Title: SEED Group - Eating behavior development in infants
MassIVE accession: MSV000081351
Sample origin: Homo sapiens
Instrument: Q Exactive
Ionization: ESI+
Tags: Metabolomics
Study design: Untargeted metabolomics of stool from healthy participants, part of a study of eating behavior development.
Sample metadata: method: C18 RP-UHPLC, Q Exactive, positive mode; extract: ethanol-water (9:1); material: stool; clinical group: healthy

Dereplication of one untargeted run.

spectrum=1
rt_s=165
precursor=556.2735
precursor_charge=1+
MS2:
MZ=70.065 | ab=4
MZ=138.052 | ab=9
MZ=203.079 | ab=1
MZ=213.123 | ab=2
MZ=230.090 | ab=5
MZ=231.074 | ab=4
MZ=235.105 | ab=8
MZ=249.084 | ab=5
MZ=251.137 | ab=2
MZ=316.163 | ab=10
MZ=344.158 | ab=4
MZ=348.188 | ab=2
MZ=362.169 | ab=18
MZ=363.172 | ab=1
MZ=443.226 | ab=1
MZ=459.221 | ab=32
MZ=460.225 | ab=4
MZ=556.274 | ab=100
C26H39N5NaO7+; most likely C26H39N5O7 as [M+Na]+. No structure assigned. Likely class: Polypeptides. (p = 1.00).
Ranked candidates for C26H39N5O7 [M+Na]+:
  CCC(C)C(NC(=O)C1CCCN1C(=O)C1CCC(=O)N1)C(=O)N1CCCC1C(=O)N1CCCC1C(=O)O (in silico): 0.09
  CC(C)CC(NC(=O)C1CCCN1C(=O)C1CCC(=O)N1)C(=O)N1CCCC1C(=O)N1CCCC1C(=O)O (in silico): 0.04
  something else: 0.87
Peak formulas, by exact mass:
  70.065 C4H8N+
  138.052 C5H9NNaO2+
  203.079 C9H12N2NaO2+
  213.123 C10H17N2O3+
  230.090 C10H13N3NaO2+
  231.074 C10H12N2NaO3+
  235.105 C10H16N2NaO3+
  249.084 C10H14N2NaO4+
  251.137 C11H20N2NaO3+
  316.163 C15H23N3NaO3+
  344.158 C16H23N3NaO4+
  362.169 C16H25N3NaO5+
  459.221 C21H32N4NaO6+ (C5H7NO lost)
  556.274 precursor

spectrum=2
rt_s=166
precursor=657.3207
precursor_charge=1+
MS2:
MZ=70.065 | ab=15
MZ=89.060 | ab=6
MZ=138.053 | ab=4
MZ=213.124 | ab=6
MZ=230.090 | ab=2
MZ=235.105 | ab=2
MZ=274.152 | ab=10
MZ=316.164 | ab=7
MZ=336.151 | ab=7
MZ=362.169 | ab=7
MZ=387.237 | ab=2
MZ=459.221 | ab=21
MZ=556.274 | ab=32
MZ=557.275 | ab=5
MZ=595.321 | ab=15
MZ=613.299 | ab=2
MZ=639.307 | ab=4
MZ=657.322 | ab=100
C30H46N6NaO9+; most likely C30H46N6O9 as [M+Na]+. No structure assigned. Likely class: Polypeptides. (p = 0.95).
Ranked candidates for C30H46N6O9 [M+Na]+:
  CC(C)CC(NC(=O)C1CCCN1C(=O)C1CCC(=O)N1)C(=O)N1CCCC1C(=O)N1CCCC1C(=O)NC(C(=O)O)C(C)O (in silico): 0.13
  CCC(C)C(NC(=O)C1CCCN1C(=O)C1CCC(=O)N1)C(=O)N1CCCC1C(=O)N1CCCC1C(=O)NC(C(=O)O)C(C)O (in silico): 0.07
  something else: 0.80
Peak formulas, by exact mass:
  70.065 C4H8N+
  89.060 C4H9O2+
  138.053 C5H9NNaO2+
  213.124 C10H17N2O3+
  230.090 C10H13N3NaO2+
  235.105 C10H16N2NaO3+
  274.152 C13H21N3NaO2+
  362.169 C16H25N3NaO5+
  557.275 C29H39N3O8+•
  595.321 C29H44N6NaO6+ (CH2O3 lost)
  657.322 precursor

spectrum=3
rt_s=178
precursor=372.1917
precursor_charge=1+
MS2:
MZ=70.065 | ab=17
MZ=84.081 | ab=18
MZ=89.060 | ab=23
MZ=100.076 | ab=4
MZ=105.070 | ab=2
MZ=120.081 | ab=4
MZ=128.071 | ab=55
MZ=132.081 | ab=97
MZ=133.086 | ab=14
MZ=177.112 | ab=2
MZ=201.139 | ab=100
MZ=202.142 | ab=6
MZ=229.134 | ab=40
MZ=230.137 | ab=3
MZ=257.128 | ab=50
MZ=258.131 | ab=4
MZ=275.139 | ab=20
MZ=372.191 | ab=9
C20H26N3O4+; most likely C20H25N3O4 as [M+H]+. No structure assigned. (p = 0.96).
Peak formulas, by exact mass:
  70.065 C4H8N+
  84.081 C5H10N+
  120.081 C8H10N+
  128.071 C6H10NO2+
  132.081 C9H10N+
  201.139 C13H17N2+
  229.134 C14H17N2O+
  257.128 C15H17N2O2+
  275.139 C15H19N2O3+ (C5H7NO lost)
  372.191 precursor

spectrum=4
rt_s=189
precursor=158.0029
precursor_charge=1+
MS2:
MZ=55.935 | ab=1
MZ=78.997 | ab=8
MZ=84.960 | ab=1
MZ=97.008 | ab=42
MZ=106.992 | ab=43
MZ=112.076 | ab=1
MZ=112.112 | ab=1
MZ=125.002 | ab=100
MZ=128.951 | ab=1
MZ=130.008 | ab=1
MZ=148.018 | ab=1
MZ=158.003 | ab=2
Not annotated.

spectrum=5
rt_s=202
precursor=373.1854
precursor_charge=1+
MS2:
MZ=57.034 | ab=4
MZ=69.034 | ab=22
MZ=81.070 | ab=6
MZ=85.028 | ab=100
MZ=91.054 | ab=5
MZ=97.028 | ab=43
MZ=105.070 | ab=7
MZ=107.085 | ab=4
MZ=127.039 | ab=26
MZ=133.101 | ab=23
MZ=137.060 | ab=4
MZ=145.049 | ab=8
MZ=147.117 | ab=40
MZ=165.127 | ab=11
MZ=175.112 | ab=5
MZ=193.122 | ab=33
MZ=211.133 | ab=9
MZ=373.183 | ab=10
The ion is C18H29O8+. (p = 0.99).
Peak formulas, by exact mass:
  57.034 C3H5O+
  69.034 C4H5O+
  81.070 C6H9+
  85.028 C4H5O2+
  91.054 C7H7+
  97.028 C5H5O2+
  105.070 C8H9+
  127.039 C6H7O3+
  137.060 C8H9O2+
  145.049 C6H9O4+
  147.117 C11H15+
  165.127 C11H17O+
  175.112 C12H15O+
  193.122 C12H17O2+
  211.133 C12H19O3+
  373.183 precursor

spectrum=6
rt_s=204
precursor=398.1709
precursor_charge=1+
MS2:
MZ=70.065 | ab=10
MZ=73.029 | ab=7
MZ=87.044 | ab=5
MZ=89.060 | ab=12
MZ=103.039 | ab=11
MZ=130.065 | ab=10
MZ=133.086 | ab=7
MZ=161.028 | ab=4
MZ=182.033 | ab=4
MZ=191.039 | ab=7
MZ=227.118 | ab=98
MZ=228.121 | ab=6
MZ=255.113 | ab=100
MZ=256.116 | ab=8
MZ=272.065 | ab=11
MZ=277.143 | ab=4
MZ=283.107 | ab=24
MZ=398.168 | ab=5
C21H24N3O5+; most likely C21H23N3O5 as [M+H]+. No structure assigned. Likely class: Carboxylic acids and derivatives. (p = 0.91).
Peak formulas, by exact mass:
  70.065 C4H8N+
  73.029 C3H5O2+
  87.044 C4H7O2+
  103.039 C4H7O3+
  130.065 C9H8N+
  227.118 C14H15N2O+
  255.113 C15H15N2O2+
  277.143 C16H21O4+
  283.107 C16H15N2O3+
  398.168 precursor

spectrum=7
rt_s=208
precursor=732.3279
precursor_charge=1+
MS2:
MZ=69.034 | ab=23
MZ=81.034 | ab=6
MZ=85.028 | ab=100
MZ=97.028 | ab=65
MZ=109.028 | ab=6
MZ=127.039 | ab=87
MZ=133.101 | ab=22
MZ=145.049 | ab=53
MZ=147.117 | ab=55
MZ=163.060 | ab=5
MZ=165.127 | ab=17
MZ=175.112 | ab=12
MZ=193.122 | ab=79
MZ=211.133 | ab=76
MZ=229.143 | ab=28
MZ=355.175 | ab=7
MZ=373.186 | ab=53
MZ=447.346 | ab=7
C30H54NO19+; most likely C30H50O19 as [M+NH4]+. No structure assigned. (p = 0.95).
Peak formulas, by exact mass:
  69.034 C4H5O+
  81.034 C5H5O+
  85.028 C4H5O2+
  97.028 C5H5O2+
  109.028 C6H5O2+
  127.039 C6H7O3+
  145.049 C6H9O4+
  147.117 C11H15+
  163.060 C6H11O5+
  165.127 C11H17O+
  175.112 C12H15O+
  193.122 C12H17O2+
  211.133 C12H19O3+
  229.143 C12H21O4+
  355.175 C18H27O7+
  373.186 C18H29O8+

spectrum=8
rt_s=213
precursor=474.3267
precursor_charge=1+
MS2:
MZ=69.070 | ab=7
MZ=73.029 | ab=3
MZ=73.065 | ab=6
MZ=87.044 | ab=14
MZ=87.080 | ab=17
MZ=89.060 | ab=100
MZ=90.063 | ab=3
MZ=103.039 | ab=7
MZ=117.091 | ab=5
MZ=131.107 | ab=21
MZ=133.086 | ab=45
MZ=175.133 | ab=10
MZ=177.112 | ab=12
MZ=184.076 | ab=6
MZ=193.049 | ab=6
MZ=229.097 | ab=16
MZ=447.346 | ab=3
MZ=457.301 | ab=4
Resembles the [M+NH4]+ spectrum of undecaethylene glycol (OCCOCCOCCOCCOCCOCCOCCOCCOCCOCCOCCO, m/z 520.3328); the precursor differs by -CH2O2. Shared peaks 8, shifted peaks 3. Formula C21H44O10, [M+NH4]+. The formula is firmer than the structure.
Peak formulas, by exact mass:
  73.065 C4H9O+
  87.044 C4H7O2+
  87.080 C5H11O+
  89.060 C4H9O2+
  131.107 C7H15O2+
  175.133 C9H19O3+
  177.112 C8H17O4+
  457.301 C21H45O10+ (NH3 lost)

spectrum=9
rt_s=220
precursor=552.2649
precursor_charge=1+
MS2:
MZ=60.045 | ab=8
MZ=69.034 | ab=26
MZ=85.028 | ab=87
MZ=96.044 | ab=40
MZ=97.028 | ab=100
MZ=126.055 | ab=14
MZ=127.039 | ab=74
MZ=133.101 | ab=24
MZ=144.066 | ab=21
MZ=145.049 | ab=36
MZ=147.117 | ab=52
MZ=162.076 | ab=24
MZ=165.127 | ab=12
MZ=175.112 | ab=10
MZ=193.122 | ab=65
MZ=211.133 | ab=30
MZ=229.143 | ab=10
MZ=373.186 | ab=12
The ion is C24H42NO13+. (p = 1.00).
Peak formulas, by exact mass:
  69.034 C4H5O+
  85.028 C4H5O2+
  97.028 C5H5O2+
  127.039 C6H7O3+
  145.049 C6H9O4+
  147.117 C11H15+
  162.076 C6H12NO4+
  165.127 C11H17O+
  175.112 C12H15O+
  193.122 C12H17O2+
  211.133 C12H19O3+
  229.143 C12H21O4+
  373.186 C18H29O8+

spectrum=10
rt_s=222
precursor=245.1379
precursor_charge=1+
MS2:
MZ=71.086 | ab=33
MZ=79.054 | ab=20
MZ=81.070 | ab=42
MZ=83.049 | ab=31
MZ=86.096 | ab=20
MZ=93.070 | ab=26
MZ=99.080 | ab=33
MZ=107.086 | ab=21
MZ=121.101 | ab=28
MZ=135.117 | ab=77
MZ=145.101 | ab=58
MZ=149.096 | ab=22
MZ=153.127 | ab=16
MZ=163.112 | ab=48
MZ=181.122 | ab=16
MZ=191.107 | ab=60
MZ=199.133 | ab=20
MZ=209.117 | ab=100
Level 4: C12H20O5 | [M+H]+.
Peak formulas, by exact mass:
  71.086 C5H11+
  79.054 C6H7+
  81.070 C6H9+
  83.049 C5H7O+
  93.070 C7H9+
  99.080 C6H11O+
  107.086 C8H11+
  121.101 C9H13+
  135.117 C10H15+
  145.101 C11H13+
  149.096 C10H13O+ (C2H8O4 lost)
  153.127 C10H17O+ (C2H4O4 lost)
  163.112 C11H15O+ (CH6O4 lost)
  181.122 C11H17O2+ (CH2O2 + H2O lost)
  191.107 C12H15O2+ (3 H2O lost)
  199.133 C11H19O3+ (CH2O2 lost)
  209.117 C12H17O3+ (2 H2O lost)

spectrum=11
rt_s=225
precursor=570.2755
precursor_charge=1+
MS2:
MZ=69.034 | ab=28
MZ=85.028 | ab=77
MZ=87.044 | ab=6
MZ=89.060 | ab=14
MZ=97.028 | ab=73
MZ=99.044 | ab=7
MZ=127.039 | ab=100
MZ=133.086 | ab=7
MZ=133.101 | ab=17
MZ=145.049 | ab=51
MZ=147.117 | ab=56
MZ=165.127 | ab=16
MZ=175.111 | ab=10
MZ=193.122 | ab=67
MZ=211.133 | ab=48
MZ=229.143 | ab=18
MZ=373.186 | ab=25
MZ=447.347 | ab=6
C24H44NO14+; most likely C24H40O14 as [M+NH4]+. No structure assigned. (p = 0.97).
Peak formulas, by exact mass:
  69.034 C4H5O+
  85.028 C4H5O2+
  87.044 C4H7O2+
  89.060 C4H9O2+
  97.028 C5H5O2+
  99.044 C5H7O2+
  127.039 C6H7O3+
  145.049 C6H9O4+
  147.117 C11H15+
  165.127 C11H17O+
  175.111 C12H15O+
  193.122 C12H17O2+
  211.133 C12H19O3+
  229.143 C12H21O4+
  373.186 C18H29O8+

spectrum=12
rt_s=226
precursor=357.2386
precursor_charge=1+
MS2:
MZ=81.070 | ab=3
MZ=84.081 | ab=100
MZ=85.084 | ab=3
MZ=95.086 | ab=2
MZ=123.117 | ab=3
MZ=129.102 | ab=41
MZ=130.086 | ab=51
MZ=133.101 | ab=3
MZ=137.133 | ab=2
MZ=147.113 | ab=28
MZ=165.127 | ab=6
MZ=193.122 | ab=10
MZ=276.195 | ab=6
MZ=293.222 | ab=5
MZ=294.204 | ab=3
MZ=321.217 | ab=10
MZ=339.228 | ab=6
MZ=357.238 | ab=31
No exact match. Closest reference: FA 10:1 amide of lysine ([M+H]+ 299.2329), shifted by +58.0055 (+C2H2O2). (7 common, 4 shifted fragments) So [M+H]+ of C18H32N2O5. The scaffold is a hypothesis.
Peak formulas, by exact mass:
  81.070 C6H9+
  84.081 C5H10N+
  129.102 C6H13N2O+
  130.086 C6H12NO2+
  147.113 C6H15N2O2+
  193.122 C12H17O2+
  321.217 C18H29N2O3+ (2 H2O lost)
  339.228 C18H31N2O4+ (H2O lost)
  357.238 precursor

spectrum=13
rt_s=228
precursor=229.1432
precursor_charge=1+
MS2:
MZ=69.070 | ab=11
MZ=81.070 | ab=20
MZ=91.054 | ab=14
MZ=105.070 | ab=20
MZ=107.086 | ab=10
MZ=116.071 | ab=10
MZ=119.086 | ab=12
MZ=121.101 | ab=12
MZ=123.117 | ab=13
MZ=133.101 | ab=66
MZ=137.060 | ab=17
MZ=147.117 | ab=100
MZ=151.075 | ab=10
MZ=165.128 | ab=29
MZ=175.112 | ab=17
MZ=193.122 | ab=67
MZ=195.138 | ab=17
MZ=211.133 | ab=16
The ion is C12H21O4+. (p = 1.00) May be an in-source fragment of 11.
Peak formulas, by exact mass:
  69.070 C5H9+
  81.070 C6H9+
  91.054 C7H7+
  105.070 C8H9+
  107.086 C8H11+
  119.086 C9H11+
  121.101 C9H13+
  123.117 C9H15+
  147.117 C11H15+ (CH6O4 lost)
  151.075 C9H11O2+ (C3H10O2 lost)
  165.128 C11H17O+ (CH2O2 + H2O lost)
  175.112 C12H15O+ (3 H2O lost)
  193.122 C12H17O2+ (2 H2O lost)
  211.133 C12H19O3+ (H2O lost)

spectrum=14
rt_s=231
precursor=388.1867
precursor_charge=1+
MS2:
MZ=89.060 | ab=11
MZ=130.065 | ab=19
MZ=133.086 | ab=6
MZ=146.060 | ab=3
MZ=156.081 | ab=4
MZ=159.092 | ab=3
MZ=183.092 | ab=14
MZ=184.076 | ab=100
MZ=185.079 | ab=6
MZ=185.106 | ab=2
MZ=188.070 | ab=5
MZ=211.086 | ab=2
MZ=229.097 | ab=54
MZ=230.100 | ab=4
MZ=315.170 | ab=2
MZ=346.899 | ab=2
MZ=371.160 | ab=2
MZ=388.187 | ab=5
Level 4: C20H25N3O5 | [M+H]+.
Peak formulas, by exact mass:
  130.065 C9H8N+
  156.081 C11H10N+
  183.092 C12H11N2+
  184.076 C12H10NO+
  188.070 C11H10NO2+
  229.097 C13H13N2O2+
  388.187 precursor

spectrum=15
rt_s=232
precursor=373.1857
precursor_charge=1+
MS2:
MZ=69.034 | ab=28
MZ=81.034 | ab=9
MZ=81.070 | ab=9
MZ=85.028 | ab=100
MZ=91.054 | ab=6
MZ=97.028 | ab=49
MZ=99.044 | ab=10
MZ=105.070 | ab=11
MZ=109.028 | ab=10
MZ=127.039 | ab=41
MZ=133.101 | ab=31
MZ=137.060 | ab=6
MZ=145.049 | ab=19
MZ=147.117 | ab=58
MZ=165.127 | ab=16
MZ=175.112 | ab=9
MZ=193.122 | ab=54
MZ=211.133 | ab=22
The ion is C18H29O8+. (p = 0.99).
Peak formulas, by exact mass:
  69.034 C4H5O+
  81.034 C5H5O+
  81.070 C6H9+
  85.028 C4H5O2+
  91.054 C7H7+
  97.028 C5H5O2+
  99.044 C5H7O2+
  105.070 C8H9+
  109.028 C6H5O2+
  127.039 C6H7O3+
  137.060 C8H9O2+
  145.049 C6H9O4+
  147.117 C11H15+
  165.127 C11H17O+
  175.112 C12H15O+
  193.122 C12H17O2+
  211.133 C12H19O3+

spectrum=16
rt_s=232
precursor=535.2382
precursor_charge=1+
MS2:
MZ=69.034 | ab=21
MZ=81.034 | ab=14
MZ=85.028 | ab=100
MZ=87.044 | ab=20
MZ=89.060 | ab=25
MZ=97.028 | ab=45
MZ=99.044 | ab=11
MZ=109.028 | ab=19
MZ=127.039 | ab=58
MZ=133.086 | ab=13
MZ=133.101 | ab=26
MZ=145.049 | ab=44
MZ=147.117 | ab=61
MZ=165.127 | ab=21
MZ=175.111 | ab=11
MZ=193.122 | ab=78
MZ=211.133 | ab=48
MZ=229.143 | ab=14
C24H39O13+; most likely C24H38O13 as [M+H]+. No structure assigned. (p = 0.83).
Peak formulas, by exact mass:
  69.034 C4H5O+
  81.034 C5H5O+
  85.028 C4H5O2+
  87.044 C4H7O2+
  89.060 C4H9O2+
  97.028 C5H5O2+
  99.044 C5H7O2+
  109.028 C6H5O2+
  127.039 C6H7O3+
  145.049 C6H9O4+
  147.117 C11H15+
  165.127 C11H17O+
  175.111 C12H15O+
  193.122 C12H17O2+
  211.133 C12H19O3+
  229.143 C12H21O4+

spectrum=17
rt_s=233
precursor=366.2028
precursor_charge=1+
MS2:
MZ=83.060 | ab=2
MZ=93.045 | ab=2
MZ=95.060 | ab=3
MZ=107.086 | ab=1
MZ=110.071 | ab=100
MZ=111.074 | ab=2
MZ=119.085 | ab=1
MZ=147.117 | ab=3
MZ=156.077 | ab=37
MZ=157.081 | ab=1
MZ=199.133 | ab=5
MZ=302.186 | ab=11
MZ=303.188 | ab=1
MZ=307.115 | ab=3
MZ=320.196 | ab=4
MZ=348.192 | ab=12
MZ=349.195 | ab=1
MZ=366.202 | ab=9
C18H28N3O5+; most likely C18H27N3O5 as [M+H]+. No structure assigned. (p = 0.98).
Peak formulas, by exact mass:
  110.071 C5H8N3+
  156.077 C6H10N3O2+
  199.133 C11H19O3+
  302.186 C17H24N3O2+ (CH2O2 + H2O lost)
  348.192 C18H26N3O4+ (H2O lost)
  366.202 precursor

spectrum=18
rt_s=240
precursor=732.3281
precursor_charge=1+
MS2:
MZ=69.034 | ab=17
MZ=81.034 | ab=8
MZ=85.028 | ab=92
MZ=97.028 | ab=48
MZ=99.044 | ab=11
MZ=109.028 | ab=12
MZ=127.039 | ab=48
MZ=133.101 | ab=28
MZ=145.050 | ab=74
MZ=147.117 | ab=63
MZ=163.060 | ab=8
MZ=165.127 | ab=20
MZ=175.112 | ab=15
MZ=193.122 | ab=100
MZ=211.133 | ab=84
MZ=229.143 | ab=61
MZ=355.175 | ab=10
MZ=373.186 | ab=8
C30H54NO19+; most likely C30H50O19 as [M+NH4]+. No structure assigned. (p = 0.95).
Peak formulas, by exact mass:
  69.034 C4H5O+
  81.034 C5H5O+
  85.028 C4H5O2+
  97.028 C5H5O2+
  99.044 C5H7O2+
  109.028 C6H5O2+
  127.039 C6H7O3+
  145.050 C6H9O4+
  147.117 C11H15+
  163.060 C6H11O5+
  165.127 C11H17O+
  175.112 C12H15O+
  193.122 C12H17O2+
  211.133 C12H19O3+
  229.143 C12H21O4+
  355.175 C18H27O7+
  373.186 C18H29O8+

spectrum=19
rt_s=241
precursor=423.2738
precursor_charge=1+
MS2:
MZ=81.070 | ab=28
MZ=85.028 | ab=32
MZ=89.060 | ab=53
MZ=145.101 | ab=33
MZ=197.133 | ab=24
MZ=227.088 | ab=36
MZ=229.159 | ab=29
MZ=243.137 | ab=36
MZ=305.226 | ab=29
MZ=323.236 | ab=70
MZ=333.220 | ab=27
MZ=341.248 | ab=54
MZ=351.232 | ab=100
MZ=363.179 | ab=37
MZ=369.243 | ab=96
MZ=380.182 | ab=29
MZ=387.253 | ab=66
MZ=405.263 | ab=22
C24H39O6+; most likely C24H38O6 as [M+H]+. No structure assigned. (p = 0.93).
Ranked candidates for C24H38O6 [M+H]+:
  CC(CCC(=O)O)C1CCC2C3C(=O)C(O)C4CC(O)CCC4(C)C3CC(O)C12C: 0.09
  CC(CCC(=O)O)C1CCC2C3C(O)CC4CC(O)CCC4(C)C3C(=O)C(O)C12C: 0.08
  something else: 0.83
Peak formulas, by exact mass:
  81.070 C6H9+
  85.028 C4H5O2+
  145.101 C11H13+
  197.133 C15H17+
  229.159 C16H21O+
  305.226 C23H29+
  323.236 C23H31O+
  333.220 C24H29O+ (H10O5 lost)
  341.248 C23H33O2+ (CH6O4 lost)
  351.232 C24H31O2+ (H8O4 lost)
  369.243 C24H33O3+ (3 H2O lost)
  387.253 C24H35O4+ (2 H2O lost)
  405.263 C24H37O5+ (H2O lost)

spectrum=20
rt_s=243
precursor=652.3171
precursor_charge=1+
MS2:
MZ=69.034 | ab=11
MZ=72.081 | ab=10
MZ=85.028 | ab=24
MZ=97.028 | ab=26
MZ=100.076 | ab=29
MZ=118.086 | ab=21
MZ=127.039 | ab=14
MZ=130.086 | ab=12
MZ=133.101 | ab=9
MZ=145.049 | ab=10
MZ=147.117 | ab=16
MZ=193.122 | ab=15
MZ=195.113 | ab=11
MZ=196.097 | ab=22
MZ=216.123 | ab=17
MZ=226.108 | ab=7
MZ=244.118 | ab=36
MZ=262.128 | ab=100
The ion is C29H50NO15+. (p = 0.99).
Peak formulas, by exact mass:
  69.034 C4H5O+
  72.081 C4H10N+
  85.028 C4H5O2+
  97.028 C5H5O2+
  100.076 C5H10NO+
  118.086 C5H12NO2+
  127.039 C6H7O3+
  130.086 C6H12NO2+
  145.049 C6H9O4+
  147.117 C11H15+
  193.122 C12H17O2+
  196.097 C10H14NO3+
  216.123 C10H18NO4+
  226.108 C11H16NO4+
  244.118 C11H18NO5+
  262.128 C11H20NO6+

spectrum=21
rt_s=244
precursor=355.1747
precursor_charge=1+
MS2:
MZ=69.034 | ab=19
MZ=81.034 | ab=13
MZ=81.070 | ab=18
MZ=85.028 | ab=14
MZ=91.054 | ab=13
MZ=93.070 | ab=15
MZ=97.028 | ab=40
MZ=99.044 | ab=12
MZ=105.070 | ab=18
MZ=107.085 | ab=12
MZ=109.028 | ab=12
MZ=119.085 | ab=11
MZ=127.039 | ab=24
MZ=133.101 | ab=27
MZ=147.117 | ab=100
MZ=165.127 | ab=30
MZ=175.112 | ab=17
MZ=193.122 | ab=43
The ion is C18H27O7+. (p = 0.99).
Peak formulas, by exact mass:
  69.034 C4H5O+
  81.034 C5H5O+
  81.070 C6H9+
  85.028 C4H5O2+
  91.054 C7H7+
  93.070 C7H9+
  97.028 C5H5O2+
  99.044 C5H7O2+
  105.070 C8H9+
  107.085 C8H11+
  109.028 C6H5O2+
  119.085 C9H11+
  127.039 C6H7O3+
  147.117 C11H15+
  165.127 C11H17O+
  175.112 C12H15O+
  193.122 C12H17O2+

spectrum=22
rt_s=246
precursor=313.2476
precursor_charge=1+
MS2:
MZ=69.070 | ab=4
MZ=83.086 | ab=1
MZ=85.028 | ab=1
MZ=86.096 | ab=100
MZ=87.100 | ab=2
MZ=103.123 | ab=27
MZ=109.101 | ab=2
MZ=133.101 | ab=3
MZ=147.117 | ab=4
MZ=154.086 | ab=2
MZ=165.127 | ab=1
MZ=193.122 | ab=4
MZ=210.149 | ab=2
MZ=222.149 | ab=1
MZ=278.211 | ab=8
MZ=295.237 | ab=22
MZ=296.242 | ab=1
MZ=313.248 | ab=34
The ion is C17H33N2O3+. (p = 0.98).
Peak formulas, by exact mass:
  86.096 C5H12N+
  103.123 C5H15N2+
  147.117 C11H15+
  278.211 C17H28NO2+ (H2O + NH3 lost)
  295.237 C17H31N2O2+ (H2O lost)
  313.248 precursor

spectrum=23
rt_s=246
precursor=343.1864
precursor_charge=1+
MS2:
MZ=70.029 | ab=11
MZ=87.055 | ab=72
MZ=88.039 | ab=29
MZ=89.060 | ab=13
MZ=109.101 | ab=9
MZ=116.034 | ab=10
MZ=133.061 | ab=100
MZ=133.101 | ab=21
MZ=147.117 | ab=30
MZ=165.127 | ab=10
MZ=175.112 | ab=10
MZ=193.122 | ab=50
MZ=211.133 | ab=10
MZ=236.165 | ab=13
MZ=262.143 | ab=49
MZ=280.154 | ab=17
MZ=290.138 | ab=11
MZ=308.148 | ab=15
C16H27N2O6+; most likely C16H26N2O6 as [M+H]+. No structure assigned. (p = 0.97).
Peak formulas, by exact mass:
  70.029 C3H4NO+
  87.055 C3H7N2O+
  88.039 C3H6NO2+
  109.101 C8H13+
  116.034 C4H6NO3+
  133.061 C4H9N2O3+
  147.117 C11H15+
  165.127 C11H17O+
  175.112 C12H15O+
  193.122 C12H17O2+
  211.133 C12H19O3+
  236.165 C14H22NO2+
  262.143 C15H20NO3+ (CH7NO3 lost)
  280.154 C15H22NO4+ (CH5NO2 lost)
  290.138 C16H20NO4+ (2 H2O + NH3 lost)
  308.148 C16H22NO5+ (H2O + NH3 lost)

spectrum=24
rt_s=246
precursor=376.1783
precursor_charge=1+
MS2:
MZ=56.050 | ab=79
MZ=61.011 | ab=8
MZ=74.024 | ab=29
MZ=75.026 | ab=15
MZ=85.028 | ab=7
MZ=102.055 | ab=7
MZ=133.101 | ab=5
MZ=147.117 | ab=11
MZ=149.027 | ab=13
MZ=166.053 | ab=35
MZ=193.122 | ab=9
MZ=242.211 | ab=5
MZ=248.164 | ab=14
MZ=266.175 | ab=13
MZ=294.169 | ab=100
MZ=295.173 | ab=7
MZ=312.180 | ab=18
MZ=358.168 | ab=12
C17H30NO6S+; most likely C17H29NO6S as [M+H]+. No structure assigned. Likely class: Carboxylic acids and derivatives. (p = 0.93).
Peak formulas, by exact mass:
  56.050 C3H6N+
  61.011 C2H5S+
  74.024 C2H4NO2+
  75.026 C3H7S+
  85.028 C4H5O2+
  102.055 C4H8NO2+
  147.117 C11H15+
  149.027 C5H9O3S+
  166.053 C5H12NO3S+
  193.122 C12H17O2+
  242.211 C14H28NO2+
  248.164 C15H22NO2+
  266.175 C15H24NO3+
  294.169 C16H24NO4+ (CH6O2S lost)
  312.180 C16H26NO5+ (CH4OS lost)
  358.168 C17H28NO5S+ (H2O lost)

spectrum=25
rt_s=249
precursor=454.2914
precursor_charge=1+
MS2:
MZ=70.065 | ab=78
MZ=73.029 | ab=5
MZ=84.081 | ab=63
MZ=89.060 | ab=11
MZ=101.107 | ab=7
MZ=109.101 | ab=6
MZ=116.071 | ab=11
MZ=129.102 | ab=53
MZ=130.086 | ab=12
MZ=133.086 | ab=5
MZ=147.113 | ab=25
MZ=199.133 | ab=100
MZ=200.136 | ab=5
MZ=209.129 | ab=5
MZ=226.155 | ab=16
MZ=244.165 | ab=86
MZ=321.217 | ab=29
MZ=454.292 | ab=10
C23H40N3O6+; most likely C23H39N3O6 as [M+H]+. No structure assigned. (p = 0.93).
Peak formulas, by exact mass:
  70.065 C4H8N+
  73.029 C3H5O2+
  84.081 C5H10N+
  101.107 C5H13N2+
  109.101 C8H13+
  116.071 C5H10NO2+
  129.102 C6H13N2O+
  130.086 C6H12NO2+
  147.113 C6H15N2O2+
  199.133 C11H19O3+
  209.129 C11H17N2O2+
  226.155 C11H20N3O2+
  244.165 C11H22N3O3+
  321.217 C18H29N2O3+
  454.292 precursor

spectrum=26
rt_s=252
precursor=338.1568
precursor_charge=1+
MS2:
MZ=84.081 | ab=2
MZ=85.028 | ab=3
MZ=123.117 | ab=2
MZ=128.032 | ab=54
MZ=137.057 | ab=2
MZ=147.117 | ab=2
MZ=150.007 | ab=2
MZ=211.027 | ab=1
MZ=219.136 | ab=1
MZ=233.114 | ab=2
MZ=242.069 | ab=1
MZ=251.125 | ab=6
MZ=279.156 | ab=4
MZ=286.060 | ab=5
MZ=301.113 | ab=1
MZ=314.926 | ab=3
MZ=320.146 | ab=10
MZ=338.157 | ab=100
C15H25NNaO6+; most likely C15H25NO6 as [M+Na]+. No structure assigned. (p = 0.99).
Peak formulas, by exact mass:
  85.028 C4H5O2+
  123.117 C9H15+
  128.032 C3H7NNaO3+
  233.114 C12H18NaO3+
  251.125 C12H20NaO4+ (C3H5NO2 lost)
  279.156 C14H24NaO4+ (CHNO2 lost)
  320.146 C15H23NNaO5+ (H2O lost)
  338.157 precursor

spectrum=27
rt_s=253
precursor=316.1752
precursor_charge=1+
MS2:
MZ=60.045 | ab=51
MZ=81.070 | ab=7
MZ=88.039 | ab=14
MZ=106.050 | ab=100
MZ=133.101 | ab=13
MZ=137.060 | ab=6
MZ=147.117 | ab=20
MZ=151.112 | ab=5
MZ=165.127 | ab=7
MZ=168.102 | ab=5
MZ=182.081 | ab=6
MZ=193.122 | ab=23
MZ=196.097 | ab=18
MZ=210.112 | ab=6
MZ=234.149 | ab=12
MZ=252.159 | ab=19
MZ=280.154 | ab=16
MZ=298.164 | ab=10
C15H26NO6+; most likely C15H25NO6 as [M+H]+. No structure assigned. (p = 0.97).
Peak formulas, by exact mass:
  60.045 C2H6NO+
  81.070 C6H9+
  88.039 C3H6NO2+
  106.050 C3H8NO3+
  137.060 C8H9O2+
  147.117 C11H15+
  151.112 C10H15O+
  165.127 C11H17O+
  168.102 C9H14NO2+
  182.081 C9H12NO3+
  193.122 C12H17O2+
  196.097 C10H14NO3+
  210.112 C11H16NO3+
  234.149 C14H20NO2+ (CH6O4 lost)
  252.159 C14H22NO3+ (CH2O2 + H2O lost)
  280.154 C15H22NO4+ (2 H2O lost)
  298.164 C15H24NO5+ (H2O lost)

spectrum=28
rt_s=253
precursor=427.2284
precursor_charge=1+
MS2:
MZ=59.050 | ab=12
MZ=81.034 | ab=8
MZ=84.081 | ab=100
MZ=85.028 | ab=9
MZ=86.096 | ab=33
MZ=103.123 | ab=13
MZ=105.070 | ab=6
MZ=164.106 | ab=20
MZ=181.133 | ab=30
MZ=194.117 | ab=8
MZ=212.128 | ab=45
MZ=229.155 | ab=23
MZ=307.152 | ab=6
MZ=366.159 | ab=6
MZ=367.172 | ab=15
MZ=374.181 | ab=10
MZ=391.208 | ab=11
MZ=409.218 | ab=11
C17H35N2O10+; most likely C17H34N2O10 as [M+H]+. No structure assigned. (p = 0.91).
Peak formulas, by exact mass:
  59.050 C3H7O+
  81.034 C5H5O+
  84.081 C5H10N+
  85.028 C4H5O2+
  86.096 C5H12N+
  103.123 C5H15N2+
  105.070 C8H9+
  164.106 C10H14NO+
  181.133 C10H17N2O+
  194.117 C11H16NO2+
  212.128 C11H18NO3+
  229.155 C11H21N2O3+
  367.172 C14H27N2O9+ (C3H8O lost)
  374.181 C17H28NO8+ (2 H2O + NH3 lost)
  391.208 C17H31N2O8+ (2 H2O lost)
  409.218 C17H33N2O9+ (H2O lost)

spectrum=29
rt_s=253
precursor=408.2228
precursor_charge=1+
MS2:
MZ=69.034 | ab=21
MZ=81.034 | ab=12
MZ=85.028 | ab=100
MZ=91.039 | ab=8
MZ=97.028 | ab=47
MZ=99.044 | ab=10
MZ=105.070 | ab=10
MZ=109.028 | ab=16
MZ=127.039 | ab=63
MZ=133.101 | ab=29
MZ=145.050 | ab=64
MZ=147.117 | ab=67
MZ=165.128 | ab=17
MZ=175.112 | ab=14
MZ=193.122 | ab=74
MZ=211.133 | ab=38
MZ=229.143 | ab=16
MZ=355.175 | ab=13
C18H34NO9+; most likely C18H30O9 as [M+NH4]+. No structure assigned. (p = 0.98).
Peak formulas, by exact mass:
  69.034 C4H5O+
  81.034 C5H5O+
  85.028 C4H5O2+
  91.039 C3H7O3+
  97.028 C5H5O2+
  99.044 C5H7O2+
  105.070 C8H9+
  109.028 C6H5O2+
  127.039 C6H7O3+
  145.050 C6H9O4+
  147.117 C11H15+
  165.128 C11H17O+
  175.112 C12H15O+
  193.122 C12H17O2+
  211.133 C12H19O3+
  229.143 C12H21O4+
  355.175 C18H27O7+ (2 H2O + NH3 lost)
